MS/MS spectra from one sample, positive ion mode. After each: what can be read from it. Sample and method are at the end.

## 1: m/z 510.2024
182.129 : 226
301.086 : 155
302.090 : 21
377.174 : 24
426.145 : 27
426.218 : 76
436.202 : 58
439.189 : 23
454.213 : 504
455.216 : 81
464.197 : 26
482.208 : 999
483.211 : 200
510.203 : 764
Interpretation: Peaks explained: 482.208 C29H28N3O4+, 454.213 C28H28N3O3+. Likely formula C30H27N3O5 ([M+H]+, ion C30H28N3O5+). Estimated probability 0.93. Retention time: 402 s.

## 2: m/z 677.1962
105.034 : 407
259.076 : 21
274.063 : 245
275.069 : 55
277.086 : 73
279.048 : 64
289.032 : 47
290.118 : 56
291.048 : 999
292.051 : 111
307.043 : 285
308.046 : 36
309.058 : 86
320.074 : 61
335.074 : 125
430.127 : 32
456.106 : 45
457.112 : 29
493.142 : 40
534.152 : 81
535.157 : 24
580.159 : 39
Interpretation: Main product ions: 534.152 C21H26F2N3O11+, 320.074 C7H15FN3O10+, 277.086 C18H13O3+, 105.034 C7H5O+. C23H35F2N4O17+ fits the precursor and fragments; [M+H]+ of C23H34F2N4O17. Structure not assigned. Retention time: 416 s.

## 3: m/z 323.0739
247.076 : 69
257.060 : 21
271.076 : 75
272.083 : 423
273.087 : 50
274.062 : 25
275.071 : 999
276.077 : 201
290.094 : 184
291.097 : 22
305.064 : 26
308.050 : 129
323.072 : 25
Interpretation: Assigned ions: 275.071 C18H11O3+, 271.076 C19H11O2+, 247.076 C17H11O2+. Level 4: C19H15O3S+. Retention time: 420 s.

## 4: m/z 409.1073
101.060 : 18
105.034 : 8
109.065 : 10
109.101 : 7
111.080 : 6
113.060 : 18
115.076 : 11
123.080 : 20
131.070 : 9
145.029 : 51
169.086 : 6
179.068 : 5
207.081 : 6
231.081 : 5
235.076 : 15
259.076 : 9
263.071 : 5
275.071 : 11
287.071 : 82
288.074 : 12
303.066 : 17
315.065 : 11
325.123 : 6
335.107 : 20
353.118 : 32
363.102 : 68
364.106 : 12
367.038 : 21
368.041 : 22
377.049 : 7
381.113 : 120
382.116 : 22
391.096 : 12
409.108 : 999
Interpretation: Fragment formulas: 381.113 C25H17O4+, 363.102 C25H15O3+, 287.071 C19H11O3+. Likely formula C26H16O5 ([M+H]+, ion C26H17O5+). Estimated probability 0.92. Retention time: 421 s.

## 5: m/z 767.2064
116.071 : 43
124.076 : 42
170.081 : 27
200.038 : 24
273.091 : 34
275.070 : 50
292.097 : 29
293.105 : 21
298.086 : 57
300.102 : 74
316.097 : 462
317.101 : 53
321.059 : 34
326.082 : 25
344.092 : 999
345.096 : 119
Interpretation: Unknown. Retention time: 423 s.

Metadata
Organism: Streptomyces sp.
Acquired on: Q Exactive
Study design: Culture extracts of about 100 Streptomyces strains grown on ISP-2 agar medium were profiled by untargeted LC-MS/MS to expand public MS/MS data on actinomycete natural products. The design is a survey of many strains, with no treatment comparison.
Time: 14 days
Material: culture extract
Extract: methanol
Medium: ISP-2 agar
Method: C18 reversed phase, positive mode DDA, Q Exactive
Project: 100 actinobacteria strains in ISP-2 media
